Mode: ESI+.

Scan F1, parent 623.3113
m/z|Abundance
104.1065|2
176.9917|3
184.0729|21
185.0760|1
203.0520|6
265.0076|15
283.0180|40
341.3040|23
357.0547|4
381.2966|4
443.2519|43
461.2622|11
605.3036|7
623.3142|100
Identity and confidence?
Formula C33H40F2N6O4 ([M+H]+), rings plus double bonds: 16. No structure assigned. Elutes at 20.1 min.
Peaks: 623.3142 precursor; 605.3036 C33H39F2N6O3+ (H2O lost); 184.0729 C4H11FN3O4+; 104.1065 C5H14NO+

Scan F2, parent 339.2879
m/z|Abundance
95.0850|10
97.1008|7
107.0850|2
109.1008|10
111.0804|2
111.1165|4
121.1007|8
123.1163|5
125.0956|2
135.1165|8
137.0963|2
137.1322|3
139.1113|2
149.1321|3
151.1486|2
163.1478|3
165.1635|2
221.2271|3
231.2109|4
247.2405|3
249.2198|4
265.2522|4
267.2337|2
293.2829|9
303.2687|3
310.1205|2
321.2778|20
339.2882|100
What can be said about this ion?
Likely formula C21H38O3 ([M+H]+, ion C21H39O3+). Elutes at 20.1 min.
Peaks: 339.2882 precursor; 321.2778 C21H37O2+ (H2O lost); 303.2687 C21H35O+ (2 H2O lost); 293.2829 C20H37O+ (CH2O2 lost); 265.2522 C18H33O+ (C3H6O2 lost); 249.2198 C17H29O+ (C4H10O2 lost); 247.2405 C18H31+ (C3H8O3 lost); 165.1635 C12H21+ (C9H18O3 lost); 163.1478 C12H19+ (C9H20O3 lost); 151.1486 C11H19+ (C10H20O3 lost); 149.1321 C11H17+ (C10H22O3 lost); 139.1113 C9H15O+; 137.1322 C10H17+; 137.0963 C9H13O+; 135.1165 C10H15+; 125.0956 C8H13O+; 123.1163 C9H15+; 121.1007 C9H13+; 111.1165 C8H15+; 111.0804 C7H11O+; 109.1008 C8H13+; 107.0850 C8H11+; 97.1008 C7H13+; 95.0850 C7H11+

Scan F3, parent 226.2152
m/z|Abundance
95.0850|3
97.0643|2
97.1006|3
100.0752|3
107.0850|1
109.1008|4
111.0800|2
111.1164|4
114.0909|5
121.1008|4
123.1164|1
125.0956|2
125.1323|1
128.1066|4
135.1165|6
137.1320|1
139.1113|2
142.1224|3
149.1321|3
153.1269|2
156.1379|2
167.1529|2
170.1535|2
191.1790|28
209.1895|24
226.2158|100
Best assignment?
Composition C14H28NO+; not identified further. Class: Fatty Acyls. Elutes at 21.1 min.
Peaks: 226.2158 precursor; 209.1895 C14H25O+ (NH3 lost); 191.1790 C14H23+ (H2O + NH3 lost); 170.1535 C10H20NO+ (C4H8 lost); 156.1379 C9H18NO+ (C5H10 lost); 153.1269 C10H17O+ (C4H11N lost); 149.1321 C11H17+ (C3H11NO lost); 142.1224 C8H16NO+ (C6H12 lost); 139.1113 C9H15O+ (C5H13N lost); 128.1066 C7H14NO+ (C7H14 lost); 125.0956 C8H13O+ (C6H15N lost); 123.1164 C9H15+ (C5H13NO lost); 121.1008 C9H13+ (C5H15NO lost); 114.0909 C6H12NO+ (C8H16 lost); 111.1164 C8H15+ (C6H13NO lost); 111.0800 C7H11O+ (C7H17N lost); 109.1008 C8H13+ (C6H15NO lost); 107.0850 C8H11+ (C6H17NO lost); 100.0752 C5H10NO+ (C9H18 lost); 97.1006 C7H13+ (C7H15NO lost); 97.0643 C6H9O+ (C8H19N lost); 95.0850 C7H11+ (C7H17NO lost)

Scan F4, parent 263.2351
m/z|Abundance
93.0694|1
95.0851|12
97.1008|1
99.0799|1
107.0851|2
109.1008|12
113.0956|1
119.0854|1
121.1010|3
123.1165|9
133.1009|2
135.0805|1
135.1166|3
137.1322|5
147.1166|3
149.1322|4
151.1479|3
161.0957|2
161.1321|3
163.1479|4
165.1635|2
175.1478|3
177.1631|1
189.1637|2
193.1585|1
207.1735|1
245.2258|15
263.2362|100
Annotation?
Composition C18H31O+; not identified further. Class: Fatty Acyls. Elutes at 21.2 min.
Peaks: 263.2362 precursor; 245.2258 C18H29+ (H2O lost); 207.1735 C14H23O+ (C4H8 lost); 193.1585 C13H21O+ (C5H10 lost); 189.1637 C14H21+ (C4H10O lost); 177.1631 C13H21+ (C5H10O lost); 175.1478 C13H19+ (C5H12O lost); 165.1635 C12H21+ (C6H10O lost); 163.1479 C12H19+ (C6H12O lost); 161.1321 C12H17+ (C6H14O lost); 151.1479 C11H19+ (C7H12O lost); 149.1322 C11H17+ (C7H14O lost); 147.1166 C11H15+ (C7H16O lost); 137.1322 C10H17+ (C8H14O lost); 135.1166 C10H15+ (C8H16O lost); 135.0805 C9H11O+ (C9H20 lost); 133.1009 C10H13+ (C8H18O lost); 123.1165 C9H15+ (C9H16O lost); 121.1010 C9H13+ (C9H18O lost); 119.0854 C9H11+ (C9H20O lost); 113.0956 C7H13O+ (C11H18 lost); 109.1008 C8H13+ (C10H18O lost); 107.0851 C8H11+ (C10H20O lost); 99.0799 C6H11O+ (C12H20 lost); 97.1008 C7H13+ (C11H18O lost); 95.0851 C7H11+ (C11H20O lost); 93.0694 C7H9+ (C11H22O lost)

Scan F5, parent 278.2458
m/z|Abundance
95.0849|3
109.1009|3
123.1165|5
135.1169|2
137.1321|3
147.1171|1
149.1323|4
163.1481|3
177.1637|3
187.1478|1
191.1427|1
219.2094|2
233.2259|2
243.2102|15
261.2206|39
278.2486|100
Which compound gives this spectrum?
Composition C18H32NO+; not identified further. Elutes at 20.4 min.
Peaks: 278.2486 precursor; 261.2206 C18H29O+ (NH3 lost); 243.2102 C18H27+ (H2O + NH3 lost); 233.2259 C17H29+ (CH3NO lost); 219.2094 C16H27+ (C2H5NO lost); 177.1637 C13H21+ (C5H11NO lost); 163.1481 C12H19+ (C6H13NO lost); 149.1323 C11H17+ (C7H15NO lost); 137.1321 C10H17+ (C8H15NO lost); 135.1169 C10H15+ (C8H17NO lost); 123.1165 C9H15+ (C9H17NO lost); 109.1009 C8H13+ (C10H19NO lost); 95.0849 C7H11+ (C11H21NO lost)

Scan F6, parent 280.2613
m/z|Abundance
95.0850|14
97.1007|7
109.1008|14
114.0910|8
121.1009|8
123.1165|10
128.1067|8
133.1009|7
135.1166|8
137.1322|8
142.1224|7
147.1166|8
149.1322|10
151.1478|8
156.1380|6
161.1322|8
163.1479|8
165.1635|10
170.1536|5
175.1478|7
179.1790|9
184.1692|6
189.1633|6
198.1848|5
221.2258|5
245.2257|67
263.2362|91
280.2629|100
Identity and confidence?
Composition C18H34NO+; not identified further. Elutes at 21.5 min.
Peaks: 280.2629 precursor; 263.2362 C18H31O+ (NH3 lost); 245.2257 C18H29+ (H2O + NH3 lost); 221.2258 C16H29+ (C2H5NO lost); 198.1848 C12H24NO+ (C6H10 lost); 184.1692 C11H22NO+ (C7H12 lost); 179.1790 C13H23+ (C5H11NO lost); 170.1536 C10H20NO+ (C8H14 lost); 165.1635 C12H21+ (C6H13NO lost); 163.1479 C12H19+ (C6H15NO lost); 156.1380 C9H18NO+ (C9H16 lost); 151.1478 C11H19+ (C7H15NO lost); 149.1322 C11H17+ (C7H17NO lost); 147.1166 C11H15+ (C7H19NO lost); 142.1224 C8H16NO+ (C10H18 lost); 137.1322 C10H17+ (C8H17NO lost); 135.1166 C10H15+ (C8H19NO lost); 133.1009 C10H13+ (C8H21NO lost); 128.1067 C7H14NO+ (C11H20 lost); 123.1165 C9H15+ (C9H19NO lost); 121.1009 C9H13+ (C9H21NO lost); 114.0910 C6H12NO+ (C12H22 lost); 109.1008 C8H13+ (C10H21NO lost); 97.1007 C7H13+ (C11H21NO lost); 95.0850 C7H11+ (C11H23NO lost)

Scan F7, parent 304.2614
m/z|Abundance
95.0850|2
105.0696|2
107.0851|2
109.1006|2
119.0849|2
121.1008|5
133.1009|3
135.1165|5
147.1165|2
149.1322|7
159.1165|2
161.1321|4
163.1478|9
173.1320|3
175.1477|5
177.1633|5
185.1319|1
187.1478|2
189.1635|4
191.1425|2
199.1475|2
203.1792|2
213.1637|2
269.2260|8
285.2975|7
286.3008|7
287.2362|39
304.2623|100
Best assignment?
Composition C20H34NO+; not identified further. Class: Fatty Acyls. Elutes at 20.4 min.
Peaks: 304.2623 precursor; 287.2362 C20H31O+ (NH3 lost); 269.2260 C20H29+ (H2O + NH3 lost); 203.1792 C15H23+ (C5H11NO lost); 191.1425 C13H19O+ (C7H15N lost); 189.1635 C14H21+ (C6H13NO lost); 187.1478 C14H19+ (C6H15NO lost); 177.1633 C13H21+ (C7H13NO lost); 175.1477 C13H19+ (C7H15NO lost); 173.1320 C13H17+ (C7H17NO lost); 163.1478 C12H19+ (C8H15NO lost); 161.1321 C12H17+ (C8H17NO lost); 159.1165 C12H15+ (C8H19NO lost); 149.1322 C11H17+ (C9H17NO lost); 147.1165 C11H15+ (C9H19NO lost); 135.1165 C10H15+ (C10H19NO lost); 133.1009 C10H13+ (C10H21NO lost); 121.1008 C9H13+ (C11H21NO lost); 109.1006 C8H13+ (C12H21NO lost); 107.0851 C8H11+ (C12H23NO lost); 105.0696 C8H9+ (C12H25NO lost); 95.0850 C7H11+

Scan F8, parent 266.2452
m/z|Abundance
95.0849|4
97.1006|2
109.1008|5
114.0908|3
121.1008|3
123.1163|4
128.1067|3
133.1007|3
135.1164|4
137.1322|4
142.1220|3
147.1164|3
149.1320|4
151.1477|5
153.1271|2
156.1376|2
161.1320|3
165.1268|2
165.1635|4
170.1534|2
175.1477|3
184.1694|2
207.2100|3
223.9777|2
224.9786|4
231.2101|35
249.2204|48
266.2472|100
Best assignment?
Composition C17H32NO+; not identified further. Elutes at 20.2 min.
Peaks: 266.2472 precursor; 249.2204 C17H29O+ (NH3 lost); 231.2101 C17H27+ (H2O + NH3 lost); 207.2100 C15H27+ (C2H5NO lost); 170.1534 C10H20NO+ (C7H12 lost); 165.1635 C12H21+ (C5H11NO lost); 156.1376 C9H18NO+ (C8H14 lost); 151.1477 C11H19+ (C6H13NO lost); 149.1320 C11H17+ (C6H15NO lost); 142.1220 C8H16NO+ (C9H16 lost); 137.1322 C10H17+ (C7H15NO lost); 135.1164 C10H15+ (C7H17NO lost); 133.1007 C10H13+ (C7H19NO lost); 128.1067 C7H14NO+ (C10H18 lost); 123.1163 C9H15+ (C8H17NO lost); 121.1008 C9H13+ (C8H19NO lost); 114.0908 C6H12NO+ (C11H20 lost); 109.1008 C8H13+ (C9H19NO lost); 97.1006 C7H13+ (C10H19NO lost); 95.0849 C7H11+ (C10H21NO lost)

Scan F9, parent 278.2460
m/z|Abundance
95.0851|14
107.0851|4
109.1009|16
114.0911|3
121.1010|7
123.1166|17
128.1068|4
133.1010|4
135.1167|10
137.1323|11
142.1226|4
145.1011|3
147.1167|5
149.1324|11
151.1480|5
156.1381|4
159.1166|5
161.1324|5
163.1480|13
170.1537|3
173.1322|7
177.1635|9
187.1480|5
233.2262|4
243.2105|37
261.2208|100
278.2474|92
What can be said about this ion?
Composition C18H32NO+; not identified further. Elutes at 19.3 min.
Peaks: 278.2474 precursor; 261.2208 C18H29O+ (NH3 lost); 243.2105 C18H27+ (H2O + NH3 lost); 233.2262 C17H29+ (CH3NO lost); 177.1635 C13H21+ (C5H11NO lost); 163.1480 C12H19+ (C6H13NO lost); 161.1324 C12H17+ (C6H15NO lost); 151.1480 C11H19+ (C7H13NO lost); 149.1324 C11H17+ (C7H15NO lost); 147.1167 C11H15+ (C7H17NO lost); 142.1226 C8H16NO+ (C10H16 lost); 137.1323 C10H17+ (C8H15NO lost); 135.1167 C10H15+ (C8H17NO lost); 128.1068 C7H14NO+ (C11H18 lost); 123.1166 C9H15+ (C9H17NO lost); 121.1010 C9H13+ (C9H19NO lost); 109.1009 C8H13+ (C10H19NO lost); 107.0851 C8H11+ (C10H21NO lost); 95.0851 C7H11+ (C11H21NO lost)

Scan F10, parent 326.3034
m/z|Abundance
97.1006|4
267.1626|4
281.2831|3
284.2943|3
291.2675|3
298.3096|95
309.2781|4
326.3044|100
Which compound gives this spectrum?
Composition C20H40NO2+; not identified further. Elutes at 19.6 min.
Peaks: 326.3044 precursor; 298.3096 C19H40NO+ (CO lost)

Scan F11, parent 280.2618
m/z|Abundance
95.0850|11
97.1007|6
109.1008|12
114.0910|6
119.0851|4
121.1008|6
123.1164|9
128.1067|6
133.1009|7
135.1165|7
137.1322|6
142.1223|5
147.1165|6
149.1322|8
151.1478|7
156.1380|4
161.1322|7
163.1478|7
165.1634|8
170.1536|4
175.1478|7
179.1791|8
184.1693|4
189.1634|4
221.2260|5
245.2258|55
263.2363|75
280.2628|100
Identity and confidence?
Composition C18H34NO+; not identified further. Elutes at 20.5 min.
Peaks: 280.2628 precursor; 263.2363 C18H31O+ (NH3 lost); 245.2258 C18H29+ (H2O + NH3 lost); 221.2260 C16H29+ (C2H5NO lost); 184.1693 C11H22NO+ (C7H12 lost); 179.1791 C13H23+ (C5H11NO lost); 170.1536 C10H20NO+ (C8H14 lost); 165.1634 C12H21+ (C6H13NO lost); 163.1478 C12H19+ (C6H15NO lost); 156.1380 C9H18NO+ (C9H16 lost); 151.1478 C11H19+ (C7H15NO lost); 149.1322 C11H17+ (C7H17NO lost); 147.1165 C11H15+ (C7H19NO lost); 142.1223 C8H16NO+ (C10H18 lost); 137.1322 C10H17+ (C8H17NO lost); 135.1165 C10H15+ (C8H19NO lost); 133.1009 C10H13+ (C8H21NO lost); 128.1067 C7H14NO+ (C11H20 lost); 123.1164 C9H15+ (C9H19NO lost); 121.1008 C9H13+ (C9H21NO lost); 119.0851 C9H11+ (C9H23NO lost); 114.0910 C6H12NO+ (C12H22 lost); 109.1008 C8H13+ (C10H21NO lost); 97.1007 C7H13+ (C11H21NO lost); 95.0850 C7H11+ (C11H23NO lost)

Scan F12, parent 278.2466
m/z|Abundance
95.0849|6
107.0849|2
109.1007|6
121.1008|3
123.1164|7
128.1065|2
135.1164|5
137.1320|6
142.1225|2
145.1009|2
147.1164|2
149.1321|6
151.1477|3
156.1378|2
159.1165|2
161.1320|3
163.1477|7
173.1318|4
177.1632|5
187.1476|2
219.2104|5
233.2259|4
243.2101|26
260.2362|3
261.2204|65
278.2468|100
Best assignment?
Composition C18H32NO+; not identified further. Elutes at 21.6 min.
Peaks: 278.2468 precursor; 261.2204 C18H29O+ (NH3 lost); 260.2362 C18H30N+ (H2O lost); 243.2101 C18H27+ (H2O + NH3 lost); 233.2259 C17H29+ (CH3NO lost); 219.2104 C16H27+ (C2H5NO lost); 177.1632 C13H21+ (C5H11NO lost); 163.1477 C12H19+ (C6H13NO lost); 161.1320 C12H17+ (C6H15NO lost); 151.1477 C11H19+ (C7H13NO lost); 149.1321 C11H17+ (C7H15NO lost); 137.1320 C10H17+ (C8H15NO lost); 135.1164 C10H15+ (C8H17NO lost); 123.1164 C9H15+ (C9H17NO lost); 121.1008 C9H13+ (C9H19NO lost); 109.1007 C8H13+ (C10H19NO lost); 95.0849 C7H11+ (C11H21NO lost)

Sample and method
Source: Homo sapiens
Mass spectrometer: LTQ Orbitrap Velos
Preparation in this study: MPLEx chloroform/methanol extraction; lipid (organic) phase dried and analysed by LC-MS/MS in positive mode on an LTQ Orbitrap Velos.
Method: lipidomics, positive mode
Time: 24 hours
Treatment: MERS-CoV delta16 mutant infection
Material: Calu-3 2B4 cells
Dataset: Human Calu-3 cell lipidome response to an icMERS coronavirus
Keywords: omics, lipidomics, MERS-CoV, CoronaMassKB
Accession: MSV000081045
